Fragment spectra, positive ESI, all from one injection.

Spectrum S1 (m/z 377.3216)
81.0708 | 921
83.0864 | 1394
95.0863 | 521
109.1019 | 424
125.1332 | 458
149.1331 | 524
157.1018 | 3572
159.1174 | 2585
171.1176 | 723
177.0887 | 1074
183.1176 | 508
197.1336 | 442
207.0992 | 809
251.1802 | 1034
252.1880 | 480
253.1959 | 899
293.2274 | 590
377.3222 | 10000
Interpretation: The ion is C28H41+. (p = 0.98). Eluted at 8.5 min.
Peak assignments: m/z 377.3222 C28H41+ (precursor); m/z 293.2274 C22H29+ loss of C6H12; m/z 253.1959 C19H25+; m/z 252.1880 C19H24+•; m/z 251.1802 C19H23+; m/z 197.1336 C15H17+; m/z 183.1176 C14H15+; m/z 171.1176 C13H15+; m/z 159.1174 C12H15+; m/z 157.1018 C12H13+; m/z 149.1331 C11H17+; m/z 125.1332 C9H17+; m/z 109.1019 C8H13+; m/z 95.0863 C7H11+; m/z 83.0864 C6H11+; m/z 81.0708 C6H9+
Ranked candidates: 0.09 CC(C)C(C)C=CC(C)C1CCC2C3=C(CCC21C)C1(C)CCC(O)CC1(O)C=C3 as [M+H-2H2O]+ (in silico); 0.04 Cc1c2c(cc3c1CCC1(C)C3CCC1C(C)C=CC(C)C(C)C)CCC=C2 as [M+H]+; 0.03 CC(C)C(C)C=CC(C)C1CCC2C3=CC=C4CC(O)CC(O)C4(C)C3CCC21C as [M+H-2H2O]+; 0.84 other

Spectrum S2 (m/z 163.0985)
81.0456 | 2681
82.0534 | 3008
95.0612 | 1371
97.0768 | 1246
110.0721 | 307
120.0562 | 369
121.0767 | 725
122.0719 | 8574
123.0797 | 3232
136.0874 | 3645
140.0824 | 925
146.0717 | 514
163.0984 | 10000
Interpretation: The ion is C8H11N4+. (p = 1.00). Eluted at 9.1 min.
Peak assignments: m/z 163.0984 C8H11N4+ (precursor); m/z 146.0717 C8H8N3+ loss of NH3; m/z 136.0874 C7H10N3+ loss of HCN; m/z 123.0797 C6H9N3+•; m/z 122.0719 C6H8N3+ loss of C2H3N; m/z 121.0767 C7H9N2+ loss of CH2N2; m/z 120.0562 C6H6N3+ loss of C2H5N; m/z 97.0768 C5H9N2+ loss of C3H2N2; m/z 95.0612 C5H7N2+ loss of C3H4N2; m/z 81.0456 C4H5N2+ loss of C4H6N2

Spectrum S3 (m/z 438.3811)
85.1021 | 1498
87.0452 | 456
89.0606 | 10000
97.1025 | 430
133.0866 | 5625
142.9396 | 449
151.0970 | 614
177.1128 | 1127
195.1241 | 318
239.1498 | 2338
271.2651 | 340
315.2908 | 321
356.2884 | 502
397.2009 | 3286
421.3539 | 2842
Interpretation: Ion C23H52NO6+, likely [M+NH4]+ of C23H48O6; structure open. Likely class: Organooxygen compounds. (p = 0.97). Eluted at 9.1 min.
Peak assignments: m/z 421.3539 C23H49O6+ loss of NH3; m/z 239.1498 C10H23O6+; m/z 151.0970 C6H15O4+; m/z 97.1025 C7H13+; m/z 87.0452 C4H7O2+; m/z 85.1021 C6H13+
Ranked candidates for C23H48O6 [M+NH4]+: 0.30 2-[2-[2-[2-(2-tridecoxyethoxy)ethoxy]ethoxy]ethoxy]ethanol, CCCCCCCCCCCCCOCCOCCOCCOCCOCCO; 0.70 other

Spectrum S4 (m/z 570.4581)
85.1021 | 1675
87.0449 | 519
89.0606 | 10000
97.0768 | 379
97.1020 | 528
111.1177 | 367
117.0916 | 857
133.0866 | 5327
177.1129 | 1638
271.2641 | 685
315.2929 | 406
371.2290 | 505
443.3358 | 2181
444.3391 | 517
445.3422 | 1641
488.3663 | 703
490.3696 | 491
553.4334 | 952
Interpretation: Ion C29H64NO9+, likely [M+NH4]+ of C29H60O9; structure open. Likely class: Organooxygen compounds. (p = 0.95). Eluted at 9.1 min.
Peak assignments: m/z 553.4334 C29H61O9+ loss of NH3; m/z 371.2290 C16H35O9+; m/z 271.2641 C17H35O2+; m/z 177.1129 C8H17O4+; m/z 133.0866 C6H13O3+; m/z 117.0916 C6H13O2+; m/z 97.1020 C7H13+; m/z 89.0606 C4H9O2+; m/z 87.0449 C4H7O2+; m/z 85.1021 C6H13+
Ranked candidates for C29H60O9 [M+NH4]+: 0.30 CCCCCCCCCCCCCOCCOCCOCCOCCOCCOCCOCCOCCO; 0.07 CC(C)CCCCCCCCCCOCCOCCOCCOCCOCCOCCOCCOCCO; 0.63 other

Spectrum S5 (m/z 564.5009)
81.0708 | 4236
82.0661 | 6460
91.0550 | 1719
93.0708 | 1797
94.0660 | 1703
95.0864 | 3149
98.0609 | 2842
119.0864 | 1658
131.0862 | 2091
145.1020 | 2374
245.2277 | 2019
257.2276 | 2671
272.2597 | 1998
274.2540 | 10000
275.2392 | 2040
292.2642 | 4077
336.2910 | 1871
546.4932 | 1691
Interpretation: The ion is C35H66NO4+. (p = 1.00). Eluted at 8.7 min.
Peak assignments: m/z 546.4932 C35H64NO3+ loss of H2O; m/z 336.2910 C21H38NO2+; m/z 292.2642 C19H34NO+; m/z 275.2392 C19H31O+; m/z 274.2540 C19H32N+; m/z 272.2597 C16H34NO2+; m/z 257.2276 C19H29+; m/z 245.2277 C18H29+; m/z 145.1020 C11H13+; m/z 131.0862 C10H11+; m/z 119.0864 C9H11+; m/z 98.0609 C5H8NO+; m/z 95.0864 C7H11+; m/z 94.0660 C6H8N+; m/z 93.0708 C7H9+; m/z 91.0550 C7H7+; m/z 82.0661 C5H8N+; m/z 81.0708 C6H9+

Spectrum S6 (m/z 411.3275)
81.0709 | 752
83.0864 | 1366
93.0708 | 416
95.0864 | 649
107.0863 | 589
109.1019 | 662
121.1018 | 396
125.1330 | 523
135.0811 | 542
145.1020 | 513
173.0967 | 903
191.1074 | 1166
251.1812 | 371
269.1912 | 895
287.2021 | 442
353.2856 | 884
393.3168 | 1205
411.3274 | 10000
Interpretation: The ion is C28H43O2+. Likely class: Steroids and steroid derivatives. (p = 1.00). Eluted at 8.5 min.
Peak assignments: m/z 411.3274 C28H43O2+ (precursor); m/z 393.3168 C28H41O+ loss of H2O; m/z 353.2856 C25H37O+ loss of C3H6O; m/z 287.2021 C19H27O2+; m/z 269.1912 C19H25O+; m/z 251.1812 C19H23+; m/z 191.1074 C12H15O2+; m/z 173.0967 C12H13O+; m/z 145.1020 C11H13+; m/z 135.0811 C9H11O+; m/z 125.1330 C9H17+; m/z 121.1018 C9H13+; m/z 109.1019 C8H13+; m/z 107.0863 C8H11+; m/z 95.0864 C7H11+; m/z 93.0708 C7H9+; m/z 83.0864 C6H11+; m/z 81.0709 C6H9+

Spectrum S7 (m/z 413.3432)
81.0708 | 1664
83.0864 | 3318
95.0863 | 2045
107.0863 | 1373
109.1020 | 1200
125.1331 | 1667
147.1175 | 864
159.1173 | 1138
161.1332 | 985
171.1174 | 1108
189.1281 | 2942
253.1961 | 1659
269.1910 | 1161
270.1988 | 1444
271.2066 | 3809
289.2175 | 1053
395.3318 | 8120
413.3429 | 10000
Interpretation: The ion is C28H45O2+. (p = 1.00). Eluted at 8.6 min.
Peak assignments: m/z 413.3429 C28H45O2+ (precursor); m/z 395.3318 C28H43O+ loss of H2O; m/z 289.2175 C19H29O2+; m/z 271.2066 C19H27O+; m/z 270.1988 C19H26O+•; m/z 269.1910 C19H25O+; m/z 253.1961 C19H25+; m/z 189.1281 C13H17O+; m/z 171.1174 C13H15+; m/z 161.1332 C12H17+; m/z 159.1173 C12H15+; m/z 147.1175 C11H15+; m/z 125.1331 C9H17+; m/z 109.1020 C8H13+; m/z 107.0863 C8H11+; m/z 95.0863 C7H11+; m/z 83.0864 C6H11+; m/z 81.0708 C6H9+
Ranked candidates for C28H44O2 [M+H]+: 0.10 1alpha-hydroxyvitamin D2, C=C1C(=CC=C2CCCC3(C)C2CCC3C(C)C=CC(C)C(C)C)CC(O)CC1O; 0.05 3beta-hydroxyergosta-8,24(28)-dien-7-one, C=C(CCC(C)C1CCC2C3=C(CCC21C)C1(C)CCC(O)CC1CC3=O)C(C)C; 0.85 other

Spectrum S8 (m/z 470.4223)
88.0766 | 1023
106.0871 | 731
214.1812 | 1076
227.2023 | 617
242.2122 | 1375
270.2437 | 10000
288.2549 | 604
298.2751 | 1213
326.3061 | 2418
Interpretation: The ion is C28H56NO4+. Likely class: Fatty Acyls. (p = 1.00). Eluted at 8.8 min.
Peak assignments: m/z 326.3061 C20H40NO2+; m/z 298.2751 C18H36NO2+; m/z 288.2549 C16H34NO3+; m/z 270.2437 C16H32NO2+; m/z 242.2122 C14H28NO2+; m/z 227.2023 C14H27O2+; m/z 214.1812 C12H24NO2+; m/z 106.0871 C4H12NO2+; m/z 88.0766 C4H10NO+

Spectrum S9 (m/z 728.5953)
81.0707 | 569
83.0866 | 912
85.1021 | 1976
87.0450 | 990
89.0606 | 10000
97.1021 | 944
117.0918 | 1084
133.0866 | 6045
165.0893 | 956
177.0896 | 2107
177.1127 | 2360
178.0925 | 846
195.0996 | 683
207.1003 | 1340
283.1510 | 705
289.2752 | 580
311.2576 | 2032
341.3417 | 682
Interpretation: Ion C38H82NO11+, likely [M+NH4]+ of C38H78O11; structure open. (p = 0.94). Eluted at 8.8 min.
Peak assignments: m/z 289.2752 C17H37O3+; m/z 117.0918 C6H13O2+; m/z 97.1021 C7H13+; m/z 87.0450 C4H7O2+; m/z 85.1021 C6H13+; m/z 83.0866 C6H11+; m/z 81.0707 C6H9+
Ranked candidates for C38H78O11 [M+NH4]+: 0.52 CCCCCCCCCCCCCCCCCCOCCOCCOCCOCCOCCOCCOCCOCCOCCOCCO; 0.48 other

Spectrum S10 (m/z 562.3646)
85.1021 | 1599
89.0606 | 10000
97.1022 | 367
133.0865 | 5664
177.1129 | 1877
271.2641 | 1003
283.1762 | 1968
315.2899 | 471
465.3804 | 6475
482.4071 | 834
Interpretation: Ion C25H56NO10S+, likely [M+NH4]+ of C25H52O10S; structure open. Likely class: Organic sulfuric acids and derivatives. (p = 0.92). Eluted at 9.1 min.
Peak assignments: m/z 465.3804 C25H53O7+ loss of H3NO3S; m/z 315.2899 C19H39O3+; m/z 283.1762 C12H27O7+; m/z 271.2641 C17H35O2+; m/z 177.1129 C8H17O4+; m/z 133.0865 C6H13O3+; m/z 89.0606 C4H9O2+; m/z 85.1021 C6H13+
Ranked candidates for C25H52O10S [M+NH4]+: 0.47 CCCCCCCCCCCCCOCCOCCOCCOCCOCCOCCOS(=O)(=O)O; 0.53 other

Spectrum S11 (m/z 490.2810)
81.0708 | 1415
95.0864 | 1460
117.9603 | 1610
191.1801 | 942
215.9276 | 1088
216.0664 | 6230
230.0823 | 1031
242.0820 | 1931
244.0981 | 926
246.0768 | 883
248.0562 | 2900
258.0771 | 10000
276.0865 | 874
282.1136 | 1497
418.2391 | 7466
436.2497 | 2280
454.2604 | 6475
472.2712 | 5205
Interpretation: Ion C27H40NO7+, likely [M+H]+ of C27H39NO7; structure open. (p = 0.99). Eluted at 8.6 min.
Peak assignments: m/z 472.2712 C27H38NO6+ loss of H2O; m/z 454.2604 C27H36NO5+ loss of 2 H2O; m/z 436.2497 C27H34NO4+ loss of 3 H2O; m/z 418.2391 C27H32NO3+ loss of H8O4; m/z 258.0771 C14H12NO4+; m/z 248.0562 C12H10NO5+; m/z 246.0768 C13H12NO4+; m/z 244.0981 C14H14NO3+; m/z 242.0820 C14H12NO3+; m/z 230.0823 C13H12NO3+; m/z 216.0664 C12H10NO3+; m/z 191.1801 C14H23+; m/z 95.0864 C7H11+; m/z 81.0708 C6H9+

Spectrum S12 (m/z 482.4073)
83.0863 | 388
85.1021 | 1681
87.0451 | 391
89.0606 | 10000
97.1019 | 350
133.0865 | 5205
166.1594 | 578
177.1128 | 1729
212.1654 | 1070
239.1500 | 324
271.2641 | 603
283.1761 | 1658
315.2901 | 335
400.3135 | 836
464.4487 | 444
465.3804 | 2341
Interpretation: Ion C25H56NO7+, likely [M+NH4]+ of C25H52O7; structure open. (p = 0.97). Eluted at 9.1 min.
Peak assignments: m/z 465.3804 C25H53O7+ loss of NH3; m/z 283.1761 C12H27O7+; m/z 212.1654 C12H22NO2+; m/z 166.1594 C11H20N+; m/z 85.1021 C6H13+
Ranked candidates for C25H52O7 [M+NH4]+: 0.30 CCCCCCCCCCCCCOCCOCCOCCOCCOCCOCCO; 0.09 CC(C)CCCCCCCCCCOCCOCCOCCOCCOCCOCCO; 0.61 other

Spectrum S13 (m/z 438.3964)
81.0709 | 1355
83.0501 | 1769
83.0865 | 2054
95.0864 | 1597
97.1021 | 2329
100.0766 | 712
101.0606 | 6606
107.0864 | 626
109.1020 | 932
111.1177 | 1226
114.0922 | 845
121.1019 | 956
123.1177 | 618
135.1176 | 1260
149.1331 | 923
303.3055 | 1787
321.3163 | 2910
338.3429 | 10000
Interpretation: Ion C27H52NO3+, likely [M+H]+ of C27H51NO3; structure open. (p = 0.83). Eluted at 8.6 min.
Peak assignments: m/z 338.3429 C22H44NO+; m/z 321.3163 C22H41O+; m/z 303.3055 C22H39+; m/z 149.1331 C11H17+; m/z 135.1176 C10H15+; m/z 123.1177 C9H15+; m/z 121.1019 C9H13+; m/z 114.0922 C6H12NO+; m/z 111.1177 C8H15+; m/z 109.1020 C8H13+; m/z 107.0864 C8H11+; m/z 101.0606 C5H9O2+; m/z 100.0766 C5H10NO+; m/z 97.1021 C7H13+; m/z 95.0864 C7H11+; m/z 83.0865 C6H11+; m/z 83.0501 C5H7O+; m/z 81.0709 C6H9+

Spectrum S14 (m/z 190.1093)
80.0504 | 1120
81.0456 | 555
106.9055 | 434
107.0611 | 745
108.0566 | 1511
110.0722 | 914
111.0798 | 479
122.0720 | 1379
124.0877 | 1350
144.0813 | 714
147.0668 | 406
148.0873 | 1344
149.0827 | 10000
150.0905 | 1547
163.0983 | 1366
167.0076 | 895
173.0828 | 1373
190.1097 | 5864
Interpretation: The ion is C9H12N5+. (p = 0.99). Eluted at 9.2 min.
Peak assignments: m/z 190.1097 C9H12N5+ (precursor); m/z 173.0828 C9H9N4+ loss of NH3; m/z 163.0983 C8H11N4+ loss of HCN; m/z 150.0905 C7H10N4+•; m/z 149.0827 C7H9N4+ loss of C2H3N; m/z 148.0873 C8H10N3+ loss of CH2N2; m/z 147.0668 C7H7N4+ loss of C2H5N; m/z 124.0877 C6H10N3+ loss of C3H2N2; m/z 122.0720 C6H8N3+ loss of C3H4N2; m/z 110.0722 C5H8N3+ loss of C4H4N2; m/z 108.0566 C5H6N3+ loss of C4H6N2; m/z 107.0611 C6H7N2+ loss of C3H5N3; m/z 81.0456 C4H5N2+; m/z 80.0504 C5H6N+

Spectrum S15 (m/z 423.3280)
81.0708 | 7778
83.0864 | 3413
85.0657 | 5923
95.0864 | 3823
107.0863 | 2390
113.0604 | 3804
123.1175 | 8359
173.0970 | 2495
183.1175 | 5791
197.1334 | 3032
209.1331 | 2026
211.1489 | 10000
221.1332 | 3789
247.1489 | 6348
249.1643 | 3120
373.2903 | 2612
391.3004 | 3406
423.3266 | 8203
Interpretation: Tentative composition C29H43O2+. (p = 0.78). Eluted at 8.7 min.
Peak assignments: m/z 423.3266 C29H43O2+ (precursor); m/z 391.3004 C28H39O+ loss of CH4O; m/z 373.2903 C28H37+ loss of CH6O2; m/z 249.1643 C19H21+; m/z 221.1332 C17H17+; m/z 211.1489 C16H19+; m/z 209.1331 C16H17+; m/z 197.1334 C15H17+; m/z 183.1175 C14H15+; m/z 173.0970 C12H13O+; m/z 123.1175 C9H15+; m/z 113.0604 C6H9O2+; m/z 107.0863 C8H11+; m/z 95.0864 C7H11+; m/z 85.0657 C5H9O+; m/z 83.0864 C6H11+; m/z 81.0708 C6H9+

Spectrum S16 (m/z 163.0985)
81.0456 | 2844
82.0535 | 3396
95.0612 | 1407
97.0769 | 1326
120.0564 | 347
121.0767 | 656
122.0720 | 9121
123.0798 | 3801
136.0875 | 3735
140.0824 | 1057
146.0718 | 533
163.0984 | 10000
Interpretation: The ion is C8H11N4+. (p = 1.00). Eluted at 8.7 min.
Peak assignments: m/z 163.0984 C8H11N4+ (precursor); m/z 146.0718 C8H8N3+ loss of NH3; m/z 136.0875 C7H10N3+ loss of HCN; m/z 123.0798 C6H9N3+•; m/z 122.0720 C6H8N3+ loss of C2H3N; m/z 121.0767 C7H9N2+ loss of CH2N2; m/z 97.0769 C5H9N2+ loss of C3H2N2; m/z 95.0612 C5H7N2+ loss of C3H4N2; m/z 81.0456 C4H5N2+ loss of C4H6N2

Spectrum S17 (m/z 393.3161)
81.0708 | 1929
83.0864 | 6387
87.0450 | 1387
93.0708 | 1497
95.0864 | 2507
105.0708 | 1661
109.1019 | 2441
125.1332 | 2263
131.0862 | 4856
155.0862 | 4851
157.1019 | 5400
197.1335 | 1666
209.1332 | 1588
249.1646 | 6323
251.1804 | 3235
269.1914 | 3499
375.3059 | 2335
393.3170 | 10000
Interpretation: The ion is C28H41O+. (p = 0.99). Eluted at 9.0 min.
Peak assignments: m/z 393.3170 C28H41O+ (precursor); m/z 375.3059 C28H39+ loss of H2O; m/z 269.1914 C19H25O+; m/z 251.1804 C19H23+; m/z 249.1646 C19H21+; m/z 209.1332 C16H17+; m/z 197.1335 C15H17+; m/z 157.1019 C12H13+; m/z 155.0862 C12H11+; m/z 131.0862 C10H11+; m/z 125.1332 C9H17+; m/z 109.1019 C8H13+; m/z 105.0708 C8H9+; m/z 95.0864 C7H11+; m/z 93.0708 C7H9+; m/z 83.0864 C6H11+; m/z 81.0708 C6H9+

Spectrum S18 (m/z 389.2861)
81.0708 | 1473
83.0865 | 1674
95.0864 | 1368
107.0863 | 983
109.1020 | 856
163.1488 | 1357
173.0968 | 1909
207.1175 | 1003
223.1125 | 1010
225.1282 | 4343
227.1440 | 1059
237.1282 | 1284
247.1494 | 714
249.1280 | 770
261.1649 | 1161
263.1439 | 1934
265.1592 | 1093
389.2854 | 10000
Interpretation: Tentative composition C28H37O+. Another ion of the same compound would help confirm this. (p = 0.72). Eluted at 8.5 min.
Peak assignments: m/z 389.2854 C28H37O+ (precursor); m/z 265.1592 C19H21O+; m/z 263.1439 C19H19O+; m/z 261.1649 C20H21+; m/z 249.1280 C18H17O+; m/z 247.1494 C19H19+; m/z 237.1282 C17H17O+; m/z 227.1440 C16H19O+; m/z 225.1282 C16H17O+; m/z 223.1125 C16H15O+; m/z 207.1175 C16H15+; m/z 173.0968 C12H13O+; m/z 163.1488 C12H19+; m/z 109.1020 C8H13+; m/z 107.0863 C8H11+; m/z 95.0864 C7H11+; m/z 83.0865 C6H11+; m/z 81.0708 C6H9+

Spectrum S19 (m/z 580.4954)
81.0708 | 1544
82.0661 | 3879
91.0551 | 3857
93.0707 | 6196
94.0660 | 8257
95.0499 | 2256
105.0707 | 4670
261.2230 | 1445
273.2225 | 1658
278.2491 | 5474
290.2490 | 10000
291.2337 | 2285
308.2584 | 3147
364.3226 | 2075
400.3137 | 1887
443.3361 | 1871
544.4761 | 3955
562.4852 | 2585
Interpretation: Ion C35H66NO5+, likely [M+H]+ of C35H65NO5; structure open. (p = 0.90). Eluted at 9.0 min.
Peak assignments: m/z 562.4852 C35H64NO4+ loss of H2O; m/z 544.4761 C35H62NO3+ loss of 2 H2O; m/z 364.3226 C23H42NO2+; m/z 291.2337 C19H31O2+; m/z 290.2490 C19H32NO+; m/z 278.2491 C18H32NO+; m/z 273.2225 C19H29O+; m/z 261.2230 C18H29O+; m/z 105.0707 C8H9+; m/z 95.0499 C6H7O+; m/z 94.0660 C6H8N+; m/z 93.0707 C7H9+; m/z 91.0551 C7H7+; m/z 82.0661 C5H8N+; m/z 81.0708 C6H9+

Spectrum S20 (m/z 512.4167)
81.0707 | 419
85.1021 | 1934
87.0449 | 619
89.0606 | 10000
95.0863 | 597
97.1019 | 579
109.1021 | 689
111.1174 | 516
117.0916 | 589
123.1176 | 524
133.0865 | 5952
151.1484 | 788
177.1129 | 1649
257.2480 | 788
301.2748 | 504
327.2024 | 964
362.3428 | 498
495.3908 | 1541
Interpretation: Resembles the [M+NH4]+ spectrum of Polidocanol (CCCCCCCCCCCCOCCOCCOCCOCCOCCOCCOCCOCCOCCO, m/z 600.4681); the precursor differs by -C4H8O2. Likely C26H54O8, observed as [M+NH4]+. The formula is firmer than the structure. Eluted at 8.5 min.
Peak assignments: m/z 495.3908 C26H55O8+ loss of NH3; m/z 327.2024 C14H31O8+; m/z 257.2480 C16H33O2+; m/z 177.1129 C8H17O4+; m/z 133.0865 C6H13O3+; m/z 117.0916 C6H13O2+; m/z 111.1174 C8H15+; m/z 97.1019 C7H13+; m/z 89.0606 C4H9O2+; m/z 87.0449 C4H7O2+; m/z 85.1021 C6H13+

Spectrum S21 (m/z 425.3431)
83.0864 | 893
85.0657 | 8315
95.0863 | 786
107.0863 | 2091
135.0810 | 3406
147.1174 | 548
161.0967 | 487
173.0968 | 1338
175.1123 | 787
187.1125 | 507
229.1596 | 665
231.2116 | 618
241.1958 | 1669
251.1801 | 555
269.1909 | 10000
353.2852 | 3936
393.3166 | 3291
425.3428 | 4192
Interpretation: The ion is C29H45O2+. (p = 0.98). Eluted at 9.0 min.
Peak assignments: m/z 425.3428 C29H45O2+ (precursor); m/z 393.3166 C28H41O+ loss of CH4O; m/z 353.2852 C25H37O+ loss of C4H8O; m/z 269.1909 C19H25O+; m/z 251.1801 C19H23+; m/z 241.1958 C18H25+; m/z 231.2116 C17H27+; m/z 229.1596 C16H21O+; m/z 187.1125 C13H15O+; m/z 175.1123 C12H15O+; m/z 173.0968 C12H13O+; m/z 161.0967 C11H13O+; m/z 147.1174 C11H15+; m/z 135.0810 C9H11O+; m/z 107.0863 C8H11+; m/z 95.0863 C7H11+; m/z 85.0657 C5H9O+; m/z 83.0864 C6H11+

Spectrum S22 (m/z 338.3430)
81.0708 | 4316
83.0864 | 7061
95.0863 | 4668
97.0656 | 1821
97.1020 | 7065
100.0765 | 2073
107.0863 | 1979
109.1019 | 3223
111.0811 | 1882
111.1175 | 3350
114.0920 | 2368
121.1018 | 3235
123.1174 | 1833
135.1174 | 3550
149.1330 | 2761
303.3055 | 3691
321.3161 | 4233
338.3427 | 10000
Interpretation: The ion is C22H44NO+. Likely class: Fatty Acyls. Possibly formed in the source. (p = 1.00). Eluted at 8.8 min.
Peak assignments: m/z 338.3427 C22H44NO+ (precursor); m/z 321.3161 C22H41O+ loss of NH3; m/z 303.3055 C22H39+ loss of H2O + NH3; m/z 149.1330 C11H17+; m/z 135.1174 C10H15+; m/z 123.1174 C9H15+; m/z 121.1018 C9H13+; m/z 114.0920 C6H12NO+; m/z 111.1175 C8H15+; m/z 111.0811 C7H11O+; m/z 109.1019 C8H13+; m/z 107.0863 C8H11+; m/z 100.0765 C5H10NO+; m/z 97.1020 C7H13+; m/z 97.0656 C6H9O+; m/z 95.0863 C7H11+; m/z 83.0864 C6H11+; m/z 81.0708 C6H9+

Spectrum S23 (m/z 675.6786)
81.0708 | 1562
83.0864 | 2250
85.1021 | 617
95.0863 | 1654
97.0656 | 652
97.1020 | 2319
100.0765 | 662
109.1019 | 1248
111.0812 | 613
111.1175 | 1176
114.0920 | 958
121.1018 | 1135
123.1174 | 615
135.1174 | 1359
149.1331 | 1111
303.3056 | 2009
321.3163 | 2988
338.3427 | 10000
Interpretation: The ion is C44H87N2O2+. Likely class: Fatty Acyls. (p = 0.99). Eluted at 8.9 min.
Peak assignments: m/z 338.3427 C22H44NO+; m/z 321.3163 C22H41O+; m/z 303.3056 C22H39+; m/z 149.1331 C11H17+; m/z 135.1174 C10H15+; m/z 123.1174 C9H15+; m/z 121.1018 C9H13+; m/z 114.0920 C6H12NO+; m/z 111.1175 C8H15+; m/z 111.0812 C7H11O+; m/z 109.1019 C8H13+; m/z 100.0765 C5H10NO+; m/z 97.1020 C7H13+; m/z 97.0656 C6H9O+; m/z 95.0863 C7H11+; m/z 85.1021 C6H13+; m/z 83.0864 C6H11+; m/z 81.0708 C6H9+

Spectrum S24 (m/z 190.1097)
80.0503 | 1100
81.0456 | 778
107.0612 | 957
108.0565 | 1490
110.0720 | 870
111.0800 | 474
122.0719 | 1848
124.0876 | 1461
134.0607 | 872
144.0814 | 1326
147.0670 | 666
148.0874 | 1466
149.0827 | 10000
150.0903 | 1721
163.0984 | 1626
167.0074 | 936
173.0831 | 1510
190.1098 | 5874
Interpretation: The ion is C9H12N5+. (p = 0.99). Eluted at 8.7 min.
Peak assignments: m/z 190.1098 C9H12N5+ (precursor); m/z 173.0831 C9H9N4+ loss of NH3; m/z 163.0984 C8H11N4+ loss of HCN; m/z 150.0903 C7H10N4+•; m/z 149.0827 C7H9N4+ loss of C2H3N; m/z 148.0874 C8H10N3+ loss of CH2N2; m/z 147.0670 C7H7N4+ loss of C2H5N; m/z 124.0876 C6H10N3+ loss of C3H2N2; m/z 122.0719 C6H8N3+ loss of C3H4N2; m/z 110.0720 C5H8N3+ loss of C4H4N2; m/z 108.0565 C5H6N3+ loss of C4H6N2; m/z 107.0612 C6H7N2+ loss of C3H5N3; m/z 81.0456 C4H5N2+; m/z 80.0503 C5H6N+

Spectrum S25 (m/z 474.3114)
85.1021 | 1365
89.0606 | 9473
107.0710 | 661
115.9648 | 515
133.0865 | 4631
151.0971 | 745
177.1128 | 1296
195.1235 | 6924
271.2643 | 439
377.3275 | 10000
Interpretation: Ion C21H48NO8S+, likely [M+NH4]+ of C21H44O8S; structure open. Likely class: Organic sulfuric acids and derivatives. (p = 0.98). Eluted at 8.7 min.
Peak assignments: m/z 377.3275 C21H45O5+ loss of H3NO3S; m/z 271.2643 C17H35O2+; m/z 195.1235 C8H19O5+; m/z 177.1128 C8H17O4+; m/z 151.0971 C6H15O4+; m/z 133.0865 C6H13O3+; m/z 107.0710 C4H11O3+; m/z 89.0606 C4H9O2+; m/z 85.1021 C6H13+
Ranked candidates for C21H44O8S [M+NH4]+: 0.60 CCCCCCCCCCCCCOCCOCCOCCOCCOS(=O)(=O)O; 0.40 other

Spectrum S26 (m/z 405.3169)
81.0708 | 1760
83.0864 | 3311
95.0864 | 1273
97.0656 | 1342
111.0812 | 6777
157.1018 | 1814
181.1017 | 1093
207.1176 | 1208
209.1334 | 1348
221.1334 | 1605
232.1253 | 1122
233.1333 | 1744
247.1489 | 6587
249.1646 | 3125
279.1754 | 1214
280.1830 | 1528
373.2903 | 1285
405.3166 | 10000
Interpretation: The ion is best explained as C29H41O+. Eluted at 9.2 min.
Peak assignments: m/z 405.3166 C29H41O+ (precursor); m/z 373.2903 C28H37+ loss of CH4O; m/z 280.1830 C20H24O+•; m/z 279.1754 C20H23O+; m/z 249.1646 C19H21+; m/z 247.1489 C19H19+; m/z 233.1333 C18H17+; m/z 232.1253 C18H16+•; m/z 221.1334 C17H17+; m/z 209.1334 C16H17+; m/z 207.1176 C16H15+; m/z 181.1017 C14H13+; m/z 157.1018 C12H13+; m/z 111.0812 C7H11O+; m/z 97.0656 C6H9O+; m/z 95.0864 C7H11+; m/z 83.0864 C6H11+; m/z 81.0708 C6H9+

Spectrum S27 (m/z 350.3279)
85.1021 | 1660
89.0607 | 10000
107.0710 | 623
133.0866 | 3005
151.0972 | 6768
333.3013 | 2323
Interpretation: Ion C19H44NO4+, likely [M+NH4]+ of C19H40O4; structure open. Likely class: Organooxygen compounds. (p = 0.96). Eluted at 9.0 min.
Peak assignments: m/z 333.3013 C19H41O4+ loss of NH3; m/z 151.0972 C6H15O4+; m/z 107.0710 C4H11O3+; m/z 85.1021 C6H13+
Ranked candidates for C19H40O4 [M+NH4]+: 0.30 2-[2-(2-tridecoxyethoxy)ethoxy]ethanol, CCCCCCCCCCCCCOCCOCCOCCO; 0.70 other

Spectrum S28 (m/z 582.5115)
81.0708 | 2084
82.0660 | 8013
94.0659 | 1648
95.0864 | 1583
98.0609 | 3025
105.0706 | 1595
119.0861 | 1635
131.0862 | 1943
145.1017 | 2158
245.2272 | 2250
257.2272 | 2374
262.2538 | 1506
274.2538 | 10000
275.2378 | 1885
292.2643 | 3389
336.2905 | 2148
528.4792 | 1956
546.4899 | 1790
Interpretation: Tentative composition C35H68NO5+. (p = 0.79). Eluted at 8.7 min.
Peak assignments: m/z 546.4899 C35H64NO3+ loss of 2 H2O; m/z 528.4792 C35H62NO2+ loss of 3 H2O; m/z 336.2905 C21H38NO2+; m/z 292.2643 C19H34NO+; m/z 275.2378 C19H31O+; m/z 274.2538 C19H32N+; m/z 262.2538 C18H32N+; m/z 257.2272 C19H29+; m/z 245.2272 C18H29+; m/z 145.1017 C11H13+; m/z 131.0862 C10H11+; m/z 119.0861 C9H11+; m/z 105.0706 C8H9+; m/z 98.0609 C5H8NO+; m/z 95.0864 C7H11+; m/z 94.0659 C6H8N+; m/z 82.0660 C5H8N+; m/z 81.0708 C6H9+

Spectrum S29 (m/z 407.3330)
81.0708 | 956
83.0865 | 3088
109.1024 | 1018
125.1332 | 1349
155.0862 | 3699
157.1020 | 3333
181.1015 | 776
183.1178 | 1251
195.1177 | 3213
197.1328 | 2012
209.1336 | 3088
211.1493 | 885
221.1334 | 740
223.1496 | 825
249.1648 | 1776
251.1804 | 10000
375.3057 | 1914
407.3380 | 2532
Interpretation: The ion is C29H43O+. (p = 1.00). Eluted at 9.0 min.
Peak assignments: m/z 375.3057 C28H39+ loss of CH4O; m/z 251.1804 C19H23+; m/z 249.1648 C19H21+; m/z 223.1496 C17H19+; m/z 221.1334 C17H17+; m/z 211.1493 C16H19+; m/z 209.1336 C16H17+; m/z 197.1328 C15H17+; m/z 195.1177 C15H15+; m/z 183.1178 C14H15+; m/z 181.1015 C14H13+; m/z 157.1020 C12H13+; m/z 155.0862 C12H11+; m/z 125.1332 C9H17+; m/z 109.1024 C8H13+; m/z 83.0865 C6H11+; m/z 81.0708 C6H9+

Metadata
Organisms in the study include: Epicoccum, Bacillus
Mass spectrometer: Q Exactive
Preparation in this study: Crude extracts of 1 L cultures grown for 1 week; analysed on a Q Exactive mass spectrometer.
This injection: setting: light; time: 1 week; material: crude extract of culture
Dataset: Florida Citrus Strains crude extracts - 02212020
MassIVE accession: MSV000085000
